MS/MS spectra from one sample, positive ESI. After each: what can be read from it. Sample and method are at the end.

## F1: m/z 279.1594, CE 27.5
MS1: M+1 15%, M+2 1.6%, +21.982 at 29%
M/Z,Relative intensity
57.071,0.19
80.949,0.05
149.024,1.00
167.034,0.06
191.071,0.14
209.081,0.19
Ion C16H23O4+, likely [M+H]+ of C16H22O4; structure open. Class: Benzene and substituted derivatives. Estimated probability 0.96. tR 4.0 min.
Ranked candidates for C16H22O4 [M+H]+: 0.06 2-O-pentan-2-yl 1-O-propyl benzene-1,2-dicarboxylate, CCCOC(=O)c1ccccc1C(=O)OC(C)CCC; 0.04 Dibutyl phthalate, CCCCOC(=O)c1ccccc1C(=O)OCCCC; 0.03 Diisobutyl phthalate, CC(C)COC(=O)c1ccccc1C(=O)OCC(C)C; 0.87 not listed
Assigned peaks: 57.071 C4H9+; 149.024 C8H5O3+ (loss of C8H18O); 167.034 C8H7O4+ (loss of C8H16); 191.071 C11H11O3+ (loss of C5H12O); 209.081 C11H13O4+ (loss of C5H10)

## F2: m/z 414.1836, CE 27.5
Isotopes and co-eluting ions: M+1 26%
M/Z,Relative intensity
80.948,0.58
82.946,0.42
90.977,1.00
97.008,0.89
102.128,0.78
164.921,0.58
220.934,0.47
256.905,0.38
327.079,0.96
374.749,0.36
No confident match or formula. tR 3.9 min.

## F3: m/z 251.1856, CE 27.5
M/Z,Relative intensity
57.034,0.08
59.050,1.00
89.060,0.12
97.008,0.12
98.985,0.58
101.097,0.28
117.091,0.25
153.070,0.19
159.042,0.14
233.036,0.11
Ion C12H27O5+, likely [M+H]+ of C12H26O5; structure open. Class: Organooxygen compounds. Estimated probability 0.97. tR 4.4 min.
Ranked candidates for C12H26O5 [M+H]+: 0.31 Tetrapropylene glycol, CC(O)COC(C)COC(C)COC(C)CO; 0.06 1-[2-[2-(2-hydroxypropoxy)propoxy]propoxy]propan-2-ol, CC(O)COCC(C)OCC(C)OCC(C)O; 0.05 3-[3-[3-(3-hydroxypropoxy)propoxy]propoxy]propan-1-ol, OCCCOCCCOCCCOCCCO; 0.03 CC(O)COC(C)COCC(C)OCC(C)O; 0.55 not listed
Assigned peaks: 57.034 C3H5O+ (loss of C9H22O4); 59.050 C3H7O+ (loss of C9H20O4); 89.060 C4H9O2+ (loss of C8H18O3); 101.097 C6H13O+ (loss of C6H14O4); 117.091 C6H13O2+ (loss of C6H14O3)

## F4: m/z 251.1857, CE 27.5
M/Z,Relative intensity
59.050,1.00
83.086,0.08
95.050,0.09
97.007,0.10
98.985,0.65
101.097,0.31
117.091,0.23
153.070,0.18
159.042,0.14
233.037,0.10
Ion C12H27O5+, likely [M+H]+ of C12H26O5; structure open. Class: Organooxygen compounds. Estimated probability 0.98. tR 4.6 min.
Ranked candidates for C12H26O5 [M+H]+: 0.31 Tetrapropylene glycol, CC(O)COC(C)COC(C)COC(C)CO; 0.06 1-[2-[2-(2-hydroxypropoxy)propoxy]propoxy]propan-2-ol, CC(O)COCC(C)OCC(C)OCC(C)O; 0.05 3-[3-[3-(3-hydroxypropoxy)propoxy]propoxy]propan-1-ol, OCCCOCCCOCCCOCCCO; 0.03 CC(O)COC(C)COCC(C)OCC(C)O; 0.55 not listed
Assigned peaks: 59.050 C3H7O+ (loss of C9H20O4); 83.086 C6H11+ (loss of C6H16O5); 95.050 C6H7O+ (loss of C6H20O4); 101.097 C6H13O+ (loss of C6H14O4); 117.091 C6H13O2+ (loss of C6H14O3)

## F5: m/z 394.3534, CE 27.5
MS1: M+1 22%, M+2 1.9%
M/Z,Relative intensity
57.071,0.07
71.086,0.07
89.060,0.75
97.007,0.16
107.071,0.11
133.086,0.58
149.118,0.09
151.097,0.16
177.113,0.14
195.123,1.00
Ion C21H48NO5+, likely [M+NH4]+ of C21H44O5; structure open. Class: Organooxygen compounds. Estimated probability 0.95. tR 4.3 min.
Ranked candidates for C21H44O5 [M+NH4]+: 0.13 2-[2-[2-(2-tridecoxyethoxy)ethoxy]ethoxy]ethanol, CCCCCCCCCCCCCOCCOCCOCCOCCO; 0.06 2-[2-[2-(2-tridecan-7-yloxyethoxy)ethoxy]ethoxy]ethanol, CCCCCCC(CCCCCC)OCCOCCOCCOCCO; 0.04 CCCCCCCCCCCC(C)OCCOCCOCCOCCO (in silico); 0.77 not listed
Assigned peaks: 57.071 C4H9+; 71.086 C5H11+; 107.071 C4H11O3+; 149.118 C7H17O3+; 151.097 C6H15O4+; 195.123 C8H19O5+ (loss of C13H29N)

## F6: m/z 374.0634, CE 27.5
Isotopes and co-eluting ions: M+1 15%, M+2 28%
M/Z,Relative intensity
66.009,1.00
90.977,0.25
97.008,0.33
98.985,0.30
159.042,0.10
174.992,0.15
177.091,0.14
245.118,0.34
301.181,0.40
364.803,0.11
Unassigned. tR 4.2 min.

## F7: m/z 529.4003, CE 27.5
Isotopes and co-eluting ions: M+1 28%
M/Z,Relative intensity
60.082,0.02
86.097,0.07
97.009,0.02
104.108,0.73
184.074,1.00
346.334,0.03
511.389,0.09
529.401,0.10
Not annotated. tR 4.3 min.

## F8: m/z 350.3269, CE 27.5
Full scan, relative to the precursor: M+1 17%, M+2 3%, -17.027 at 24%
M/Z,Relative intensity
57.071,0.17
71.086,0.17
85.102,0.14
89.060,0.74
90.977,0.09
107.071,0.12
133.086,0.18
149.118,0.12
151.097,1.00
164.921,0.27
Ion C19H44NO4+, likely [M+NH4]+ of C19H40O4; structure open. Class: Organooxygen compounds. Estimated probability 0.93. tR 4.2 min.
Ranked candidates for C19H40O4 [M+NH4]+: 0.49 2-[2-(2-tridecoxyethoxy)ethoxy]ethanol, CCCCCCCCCCCCCOCCOCCOCCO; 0.05 2-[2-(2-tridecan-2-yloxyethoxy)ethoxy]ethanol, CCCCCCCCCCCC(C)OCCOCCOCCO; 0.46 not listed
Assigned peaks: 57.071 C4H9+; 71.086 C5H11+; 85.102 C6H13+; 107.071 C4H11O3+; 149.118 C7H17O3+; 151.097 C6H15O4+ (loss of C13H29N)

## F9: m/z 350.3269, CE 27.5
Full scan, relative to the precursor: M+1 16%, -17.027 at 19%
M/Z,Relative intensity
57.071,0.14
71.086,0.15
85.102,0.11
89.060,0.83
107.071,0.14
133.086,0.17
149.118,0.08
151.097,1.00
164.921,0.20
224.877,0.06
Ion C19H44NO4+, likely [M+NH4]+ of C19H40O4; structure open. Class: Organooxygen compounds. Estimated probability 0.93. tR 4.0 min.
Ranked candidates for C19H40O4 [M+NH4]+: 0.49 2-[2-(2-tridecoxyethoxy)ethoxy]ethanol, CCCCCCCCCCCCCOCCOCCOCCO; 0.05 2-[2-(2-tridecan-2-yloxyethoxy)ethoxy]ethanol, CCCCCCCCCCCC(C)OCCOCCOCCO; 0.46 not listed
Assigned peaks: 57.071 C4H9+; 71.086 C5H11+; 85.102 C6H13+; 107.071 C4H11O3+; 149.118 C7H17O3+; 151.097 C6H15O4+ (loss of C13H29N)

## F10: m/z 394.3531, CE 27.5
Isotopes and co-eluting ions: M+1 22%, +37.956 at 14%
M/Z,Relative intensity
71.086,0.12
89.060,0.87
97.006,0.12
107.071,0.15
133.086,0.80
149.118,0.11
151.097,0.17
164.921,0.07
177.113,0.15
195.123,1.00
Ion C21H48NO5+, likely [M+NH4]+ of C21H44O5; structure open. Class: Organooxygen compounds. Estimated probability 0.96. tR 4.0 min.
Ranked candidates for C21H44O5 [M+NH4]+: 0.13 2-[2-[2-(2-tridecoxyethoxy)ethoxy]ethoxy]ethanol, CCCCCCCCCCCCCOCCOCCOCCOCCO; 0.06 2-[2-[2-(2-tridecan-7-yloxyethoxy)ethoxy]ethoxy]ethanol, CCCCCCC(CCCCCC)OCCOCCOCCOCCO; 0.04 CCCCCCCCCCCC(C)OCCOCCOCCOCCO (in silico); 0.77 not listed
Assigned peaks: 71.086 C5H11+; 107.071 C4H11O3+; 149.118 C7H17O3+; 151.097 C6H15O4+; 195.123 C8H19O5+ (loss of C13H29N)

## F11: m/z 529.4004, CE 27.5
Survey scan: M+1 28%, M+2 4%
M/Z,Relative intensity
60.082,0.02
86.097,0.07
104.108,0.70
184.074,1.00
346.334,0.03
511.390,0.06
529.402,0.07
Level 4: C32H53N2O4+. tR 4.1 min.
Assigned peaks: 86.097 C5H12N+; 104.108 C5H14NO+; 184.074 C9H12O4+•; 511.390 C32H51N2O3+ (loss of H2O); 529.402 C32H53N2O4+ (precursor)

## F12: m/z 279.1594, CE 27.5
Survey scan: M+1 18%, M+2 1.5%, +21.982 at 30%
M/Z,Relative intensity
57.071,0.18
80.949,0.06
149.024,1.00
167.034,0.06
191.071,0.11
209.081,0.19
Ion C16H23O4+, likely [M+H]+ of C16H22O4; structure open. Class: Benzene and substituted derivatives. Estimated probability 0.96. tR 3.9 min.
Ranked candidates for C16H22O4 [M+H]+: 0.06 2-O-pentan-2-yl 1-O-propyl benzene-1,2-dicarboxylate, CCCOC(=O)c1ccccc1C(=O)OC(C)CCC; 0.04 Dibutyl phthalate, CCCCOC(=O)c1ccccc1C(=O)OCCCC; 0.03 Diisobutyl phthalate, CC(C)COC(=O)c1ccccc1C(=O)OCC(C)C; 0.87 not listed
Assigned peaks: 57.071 C4H9+; 149.024 C8H5O3+ (loss of C8H18O); 167.034 C8H7O4+ (loss of C8H16); 191.071 C11H11O3+ (loss of C5H12O); 209.081 C11H13O4+ (loss of C5H10)

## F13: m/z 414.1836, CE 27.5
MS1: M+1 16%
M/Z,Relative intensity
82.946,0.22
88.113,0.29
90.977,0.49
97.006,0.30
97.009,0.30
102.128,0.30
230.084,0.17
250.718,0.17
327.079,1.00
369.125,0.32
Unassigned. tR 4.2 min.

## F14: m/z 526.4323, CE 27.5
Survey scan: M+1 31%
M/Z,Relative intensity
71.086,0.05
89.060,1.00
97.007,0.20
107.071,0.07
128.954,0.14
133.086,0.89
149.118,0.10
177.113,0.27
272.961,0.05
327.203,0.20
Ion C27H60NO8+, likely [M+NH4]+ of C27H56O8; structure open. Class: Organooxygen compounds. Estimated probability 0.91. tR 4.2 min.
Ranked candidates for C27H56O8 [M+NH4]+: 0.27 CCCCCCCCCCCCCOCCOCCOCCOCCOCCOCCOCCO; 0.07 CC(C)CCCCCCCCCCOCCOCCOCCOCCOCCOCCOCCO; 0.04 CCCCCCCCCCCC(C)OCCOCCOCCOCCOCCOCCOCCO (in silico); 0.62 not listed
Assigned peaks: 71.086 C5H11+; 107.071 C4H11O3+; 149.118 C7H17O3+; 327.203 C14H31O8+ (loss of C13H29N)

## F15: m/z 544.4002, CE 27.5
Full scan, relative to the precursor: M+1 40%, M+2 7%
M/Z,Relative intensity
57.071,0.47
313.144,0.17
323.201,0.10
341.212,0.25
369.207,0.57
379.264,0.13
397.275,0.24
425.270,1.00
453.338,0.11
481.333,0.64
Not annotated. tR 4.0 min.

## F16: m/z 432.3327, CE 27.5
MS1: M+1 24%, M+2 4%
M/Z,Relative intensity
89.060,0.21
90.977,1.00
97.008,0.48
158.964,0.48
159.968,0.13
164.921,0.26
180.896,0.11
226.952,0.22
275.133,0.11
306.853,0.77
Unassigned. tR 4.5 min.

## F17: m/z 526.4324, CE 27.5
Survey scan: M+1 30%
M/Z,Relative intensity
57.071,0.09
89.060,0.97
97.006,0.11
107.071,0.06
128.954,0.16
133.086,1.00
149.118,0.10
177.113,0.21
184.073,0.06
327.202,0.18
Ion C27H60NO8+, likely [M+NH4]+ of C27H56O8; structure open. Class: Organooxygen compounds. Estimated probability 0.91. tR 4.6 min.
Ranked candidates for C27H56O8 [M+NH4]+: 0.27 CCCCCCCCCCCCCOCCOCCOCCOCCOCCOCCOCCO; 0.07 CC(C)CCCCCCCCCCOCCOCCOCCOCCOCCOCCOCCO; 0.04 CCCCCCCCCCCC(C)OCCOCCOCCOCCOCCOCCOCCO (in silico); 0.62 not listed
Assigned peaks: 57.071 C4H9+; 107.071 C4H11O3+; 149.118 C7H17O3+; 327.202 C14H31O8+ (loss of C13H29N)

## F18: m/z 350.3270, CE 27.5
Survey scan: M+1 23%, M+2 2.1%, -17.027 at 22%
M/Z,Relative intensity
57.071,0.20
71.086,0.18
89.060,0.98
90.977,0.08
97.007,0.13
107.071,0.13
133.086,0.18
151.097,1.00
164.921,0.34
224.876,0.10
Ion C19H44NO4+, likely [M+NH4]+ of C19H40O4; structure open. Class: Organooxygen compounds. Estimated probability 0.92. tR 4.6 min.
Ranked candidates for C19H40O4 [M+NH4]+: 0.49 2-[2-(2-tridecoxyethoxy)ethoxy]ethanol, CCCCCCCCCCCCCOCCOCCOCCO; 0.05 2-[2-(2-tridecan-2-yloxyethoxy)ethoxy]ethanol, CCCCCCCCCCCC(C)OCCOCCOCCO; 0.46 not listed
Assigned peaks: 57.071 C4H9+; 71.086 C5H11+; 107.071 C4H11O3+; 151.097 C6H15O4+ (loss of C13H29N)

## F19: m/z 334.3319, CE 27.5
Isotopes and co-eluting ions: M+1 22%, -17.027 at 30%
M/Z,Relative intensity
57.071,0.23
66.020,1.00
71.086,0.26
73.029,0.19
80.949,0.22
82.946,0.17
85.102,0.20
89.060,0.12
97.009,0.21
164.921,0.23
No annotation. tR 4.2 min.

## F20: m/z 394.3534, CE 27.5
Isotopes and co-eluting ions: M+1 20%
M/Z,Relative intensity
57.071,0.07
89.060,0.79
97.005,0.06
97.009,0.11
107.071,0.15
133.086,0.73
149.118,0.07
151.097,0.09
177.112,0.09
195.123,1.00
Ion C21H48NO5+, likely [M+NH4]+ of C21H44O5; structure open. Class: Organooxygen compounds. Estimated probability 0.97. tR 4.2 min.
Ranked candidates for C21H44O5 [M+NH4]+: 0.13 2-[2-[2-(2-tridecoxyethoxy)ethoxy]ethoxy]ethanol, CCCCCCCCCCCCCOCCOCCOCCOCCO; 0.06 2-[2-[2-(2-tridecan-7-yloxyethoxy)ethoxy]ethoxy]ethanol, CCCCCCC(CCCCCC)OCCOCCOCCOCCO; 0.04 CCCCCCCCCCCC(C)OCCOCCOCCOCCO (in silico); 0.77 not listed
Assigned peaks: 57.071 C4H9+; 107.071 C4H11O3+; 149.118 C7H17O3+; 151.097 C6H15O4+; 195.123 C8H19O5+ (loss of C13H29N)

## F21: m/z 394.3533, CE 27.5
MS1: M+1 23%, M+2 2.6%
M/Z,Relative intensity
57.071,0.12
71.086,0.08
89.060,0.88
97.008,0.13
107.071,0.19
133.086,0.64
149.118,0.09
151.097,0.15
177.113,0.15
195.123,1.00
Ion C21H48NO5+, likely [M+NH4]+ of C21H44O5; structure open. Class: Organooxygen compounds. Estimated probability 0.97. tR 4.5 min.
Ranked candidates for C21H44O5 [M+NH4]+: 0.13 2-[2-[2-(2-tridecoxyethoxy)ethoxy]ethoxy]ethanol, CCCCCCCCCCCCCOCCOCCOCCOCCO; 0.06 2-[2-[2-(2-tridecan-7-yloxyethoxy)ethoxy]ethoxy]ethanol, CCCCCCC(CCCCCC)OCCOCCOCCOCCO; 0.04 CCCCCCCCCCCC(C)OCCOCCOCCOCCO (in silico); 0.77 not listed
Assigned peaks: 57.071 C4H9+; 71.086 C5H11+; 107.071 C4H11O3+; 149.118 C7H17O3+; 151.097 C6H15O4+; 195.123 C8H19O5+ (loss of C13H29N)

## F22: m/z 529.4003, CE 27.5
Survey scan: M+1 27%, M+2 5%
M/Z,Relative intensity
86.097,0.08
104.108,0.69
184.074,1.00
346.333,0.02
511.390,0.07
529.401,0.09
Level 4: C32H53N2O4+. tR 4.0 min.
Assigned peaks: 86.097 C5H12N+; 104.108 C5H14NO+; 184.074 C9H12O4+•; 511.390 C32H51N2O3+ (loss of H2O); 529.401 C32H53N2O4+ (precursor)

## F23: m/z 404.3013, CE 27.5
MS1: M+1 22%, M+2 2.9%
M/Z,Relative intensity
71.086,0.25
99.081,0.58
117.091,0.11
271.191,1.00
Ion formula C21H42NO6+; adduct and structure open. Estimated probability 1.00. tR 4.1 min.
Assigned peaks: 71.086 C5H11+; 99.081 C6H11O+; 117.091 C6H13O2+; 271.191 C15H27O4+ (loss of C6H15NO2)

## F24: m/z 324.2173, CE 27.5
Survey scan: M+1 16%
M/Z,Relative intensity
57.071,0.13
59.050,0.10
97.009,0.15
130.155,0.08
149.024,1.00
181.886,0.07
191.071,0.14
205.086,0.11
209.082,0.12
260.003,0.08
Ion C18H30NO4+, likely [M+NH4]+ of C18H26O4; structure open. Class: Benzene and substituted derivatives. Estimated probability 0.91. tR 4.6 min.
Assigned peaks: 57.071 C4H9+; 59.050 C3H7O+; 149.024 C8H5O3+ (loss of C10H25NO); 209.082 C11H13O4+ (loss of C7H17N)

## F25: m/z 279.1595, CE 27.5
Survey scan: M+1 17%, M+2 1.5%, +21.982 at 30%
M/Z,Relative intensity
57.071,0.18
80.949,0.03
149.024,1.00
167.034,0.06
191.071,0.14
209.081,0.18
Ion C16H23O4+, likely [M+H]+ of C16H22O4; structure open. Class: Benzene and substituted derivatives. Estimated probability 0.96. tR 4.6 min.
Ranked candidates for C16H22O4 [M+H]+: 0.06 2-O-pentan-2-yl 1-O-propyl benzene-1,2-dicarboxylate, CCCOC(=O)c1ccccc1C(=O)OC(C)CCC; 0.04 Dibutyl phthalate, CCCCOC(=O)c1ccccc1C(=O)OCCCC; 0.03 Diisobutyl phthalate, CC(C)COC(=O)c1ccccc1C(=O)OCC(C)C; 0.87 not listed
Assigned peaks: 57.071 C4H9+; 149.024 C8H5O3+ (loss of C8H18O); 167.034 C8H7O4+ (loss of C8H16); 191.071 C11H11O3+ (loss of C5H12O); 209.081 C11H13O4+ (loss of C5H10)

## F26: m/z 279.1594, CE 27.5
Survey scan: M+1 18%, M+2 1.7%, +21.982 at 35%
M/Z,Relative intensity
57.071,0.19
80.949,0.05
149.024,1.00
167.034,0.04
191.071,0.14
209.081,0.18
Ion C16H23O4+, likely [M+H]+ of C16H22O4; structure open. Class: Benzene and substituted derivatives. Estimated probability 0.96. tR 4.4 min.
Ranked candidates for C16H22O4 [M+H]+: 0.06 2-O-pentan-2-yl 1-O-propyl benzene-1,2-dicarboxylate, CCCOC(=O)c1ccccc1C(=O)OC(C)CCC; 0.04 Dibutyl phthalate, CCCCOC(=O)c1ccccc1C(=O)OCCCC; 0.03 Diisobutyl phthalate, CC(C)COC(=O)c1ccccc1C(=O)OCC(C)C; 0.87 not listed
Assigned peaks: 57.071 C4H9+; 149.024 C8H5O3+ (loss of C8H18O); 167.034 C8H7O4+ (loss of C8H16); 191.071 C11H11O3+ (loss of C5H12O); 209.081 C11H13O4+ (loss of C5H10)

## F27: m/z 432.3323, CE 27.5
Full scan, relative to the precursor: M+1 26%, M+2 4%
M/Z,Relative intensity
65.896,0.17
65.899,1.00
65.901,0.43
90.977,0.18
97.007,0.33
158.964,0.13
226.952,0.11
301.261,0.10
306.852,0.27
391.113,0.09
No annotation. tR 4.0 min.

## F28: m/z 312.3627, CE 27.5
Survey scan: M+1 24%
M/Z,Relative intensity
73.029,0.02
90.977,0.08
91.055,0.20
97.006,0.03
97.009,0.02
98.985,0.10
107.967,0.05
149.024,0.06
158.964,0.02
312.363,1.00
Unassigned. tR 4.1 min.

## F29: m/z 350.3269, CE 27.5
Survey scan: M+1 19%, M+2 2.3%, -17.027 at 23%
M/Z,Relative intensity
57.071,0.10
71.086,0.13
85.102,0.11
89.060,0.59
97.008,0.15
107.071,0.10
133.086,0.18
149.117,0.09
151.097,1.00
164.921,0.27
Ion C19H44NO4+, likely [M+NH4]+ of C19H40O4; structure open. Class: Organooxygen compounds. Estimated probability 0.93. tR 4.4 min.
Ranked candidates for C19H40O4 [M+NH4]+: 0.49 2-[2-(2-tridecoxyethoxy)ethoxy]ethanol, CCCCCCCCCCCCCOCCOCCOCCO; 0.05 2-[2-(2-tridecan-2-yloxyethoxy)ethoxy]ethanol, CCCCCCCCCCCC(C)OCCOCCOCCO; 0.46 not listed
Assigned peaks: 57.071 C4H9+; 71.086 C5H11+; 85.102 C6H13+; 107.071 C4H11O3+; 149.117 C7H17O3+; 151.097 C6H15O4+ (loss of C13H29N)

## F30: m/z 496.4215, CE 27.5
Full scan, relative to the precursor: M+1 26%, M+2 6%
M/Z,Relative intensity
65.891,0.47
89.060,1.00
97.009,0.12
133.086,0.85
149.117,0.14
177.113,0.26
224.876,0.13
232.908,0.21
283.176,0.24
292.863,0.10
Ion C26H58NO7+, likely [M+NH4]+ of C26H54O7; structure open. Estimated probability 0.90. tR 4.5 min.
Ranked candidates for C26H54O7 [M+NH4]+: 0.30 3,6,9,12,15,18-Hexaoxadotriacontan-1-ol, CCCCCCCCCCCCCCOCCOCCOCCOCCOCCOCCO; 0.05 CCCCCCCCCCCCC(C)OCCOCCOCCOCCOCCOCCO (in silico); 0.65 not listed
Assigned peaks: 149.117 C7H17O3+; 283.176 C12H27O7+

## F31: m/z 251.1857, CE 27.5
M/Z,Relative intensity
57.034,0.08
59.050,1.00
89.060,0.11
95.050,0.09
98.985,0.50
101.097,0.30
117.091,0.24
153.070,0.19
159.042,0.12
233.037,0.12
Ion C12H27O5+, likely [M+H]+ of C12H26O5; structure open. Class: Organooxygen compounds. Estimated probability 0.97. tR 3.9 min.
Ranked candidates for C12H26O5 [M+H]+: 0.31 Tetrapropylene glycol, CC(O)COC(C)COC(C)COC(C)CO; 0.06 1-[2-[2-(2-hydroxypropoxy)propoxy]propoxy]propan-2-ol, CC(O)COCC(C)OCC(C)OCC(C)O; 0.05 3-[3-[3-(3-hydroxypropoxy)propoxy]propoxy]propan-1-ol, OCCCOCCCOCCCOCCCO; 0.03 CC(O)COC(C)COCC(C)OCC(C)O; 0.55 not listed
Assigned peaks: 57.034 C3H5O+ (loss of C9H22O4); 59.050 C3H7O+ (loss of C9H20O4); 89.060 C4H9O2+ (loss of C8H18O3); 95.050 C6H7O+ (loss of C6H20O4); 101.097 C6H13O+ (loss of C6H14O4); 117.091 C6H13O2+ (loss of C6H14O3)

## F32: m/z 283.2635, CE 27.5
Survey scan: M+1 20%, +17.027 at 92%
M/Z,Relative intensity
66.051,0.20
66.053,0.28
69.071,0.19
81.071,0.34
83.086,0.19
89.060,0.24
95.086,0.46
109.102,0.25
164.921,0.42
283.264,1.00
Ion C18H35O2+, likely [M+H]+ of C18H34O2; structure open. Estimated probability 0.91. tR 4.3 min.
Assigned peaks: 69.071 C5H9+; 81.071 C6H9+; 83.086 C6H11+; 95.086 C7H11+ (loss of C11H24O2); 109.102 C8H13+ (loss of C10H22O2); 283.264 C18H35O2+ (precursor)

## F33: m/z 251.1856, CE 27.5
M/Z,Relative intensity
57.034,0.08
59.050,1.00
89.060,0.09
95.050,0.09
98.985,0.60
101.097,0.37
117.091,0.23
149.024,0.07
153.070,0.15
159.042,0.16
Ion C12H27O5+, likely [M+H]+ of C12H26O5; structure open. Class: Organooxygen compounds. Estimated probability 0.98. tR 4.2 min.
Ranked candidates for C12H26O5 [M+H]+: 0.31 Tetrapropylene glycol, CC(O)COC(C)COC(C)COC(C)CO; 0.06 1-[2-[2-(2-hydroxypropoxy)propoxy]propoxy]propan-2-ol, CC(O)COCC(C)OCC(C)OCC(C)O; 0.05 3-[3-[3-(3-hydroxypropoxy)propoxy]propoxy]propan-1-ol, OCCCOCCCOCCCOCCCO; 0.03 CC(O)COC(C)COCC(C)OCC(C)O; 0.55 not listed
Assigned peaks: 57.034 C3H5O+ (loss of C9H22O4); 59.050 C3H7O+ (loss of C9H20O4); 89.060 C4H9O2+ (loss of C8H18O3); 95.050 C6H7O+ (loss of C6H20O4); 101.097 C6H13O+ (loss of C6H14O4); 117.091 C6H13O2+ (loss of C6H14O3)

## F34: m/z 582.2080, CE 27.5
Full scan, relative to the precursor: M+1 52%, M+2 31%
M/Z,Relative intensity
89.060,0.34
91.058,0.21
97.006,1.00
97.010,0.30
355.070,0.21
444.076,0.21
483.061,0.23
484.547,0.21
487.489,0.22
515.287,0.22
Unassigned. tR 4.4 min.

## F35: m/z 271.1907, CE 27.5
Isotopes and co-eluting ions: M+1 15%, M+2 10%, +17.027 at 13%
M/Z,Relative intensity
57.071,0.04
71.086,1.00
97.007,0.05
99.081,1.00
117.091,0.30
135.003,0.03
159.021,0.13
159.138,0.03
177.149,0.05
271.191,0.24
Ion formula C15H27O4+; adduct and structure open. Estimated probability 0.97. tR 4.2 min.
Ranked candidates: 0.12 2,3-dihexanoyl-glycerol, CCCCCC(=O)OCC(CO)OC(=O)CCCCC as [M+H-H2O]+; 0.09 3-hexanoyloxyprop-2-enyl hexanoate, CCCCCC(=O)OC=CCOC(=O)CCCCC as [M+H]+; 0.79 not listed
Assigned peaks: 71.086 C5H11+; 99.081 C6H11O+ (loss of C9H16O3); 117.091 C6H13O2+ (loss of C9H14O2); 177.149 C9H21O3+ (loss of C6H6O); 271.191 C15H27O4+ (precursor)

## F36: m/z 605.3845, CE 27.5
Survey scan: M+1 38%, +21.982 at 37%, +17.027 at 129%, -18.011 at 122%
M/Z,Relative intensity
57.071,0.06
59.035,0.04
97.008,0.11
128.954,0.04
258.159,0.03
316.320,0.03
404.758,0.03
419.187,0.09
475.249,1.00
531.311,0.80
No confident match or formula. tR 4.5 min.

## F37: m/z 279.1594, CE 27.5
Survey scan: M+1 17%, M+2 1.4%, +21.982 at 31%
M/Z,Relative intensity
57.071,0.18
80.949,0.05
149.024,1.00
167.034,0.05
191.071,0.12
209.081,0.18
Ion C16H23O4+, likely [M+H]+ of C16H22O4; structure open. Class: Benzene and substituted derivatives. Estimated probability 0.95. tR 4.2 min.
Ranked candidates for C16H22O4 [M+H]+: 0.06 2-O-pentan-2-yl 1-O-propyl benzene-1,2-dicarboxylate, CCCOC(=O)c1ccccc1C(=O)OC(C)CCC; 0.04 Dibutyl phthalate, CCCCOC(=O)c1ccccc1C(=O)OCCCC; 0.03 Diisobutyl phthalate, CC(C)COC(=O)c1ccccc1C(=O)OCC(C)C; 0.87 not listed
Assigned peaks: 57.071 C4H9+; 149.024 C8H5O3+ (loss of C8H18O); 167.034 C8H7O4+ (loss of C8H16); 191.071 C11H11O3+ (loss of C5H12O); 209.081 C11H13O4+ (loss of C5H10)

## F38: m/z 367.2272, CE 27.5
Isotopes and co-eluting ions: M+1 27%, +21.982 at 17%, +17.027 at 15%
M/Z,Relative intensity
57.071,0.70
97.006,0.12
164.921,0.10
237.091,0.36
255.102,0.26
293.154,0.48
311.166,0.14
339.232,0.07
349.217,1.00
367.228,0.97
Ion formula C24H31O3+; adduct and structure open. Estimated probability 0.99. tR 4.2 min.
Assigned peaks: 57.071 C4H9+; 237.091 C16H13O2+ (loss of C8H18O); 255.102 C16H15O3+ (loss of C8H16); 293.154 C20H21O2+ (loss of C4H10O); 311.166 C20H23O3+ (loss of C4H8); 339.232 C23H31O2+ (loss of CO); 349.217 C24H29O2+ (loss of H2O); 367.228 C24H31O3+ (precursor)

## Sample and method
Species: Homo sapiens
Mass spectrometer: Thermo Q Exactive Orbitrap
Material: Adipocyte spheroids
Time: day 6
Extract: ACN phase
Strain: TERT-hWA
Method: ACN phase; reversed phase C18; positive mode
Treatment: adipogenic differentiation cocktail
Study: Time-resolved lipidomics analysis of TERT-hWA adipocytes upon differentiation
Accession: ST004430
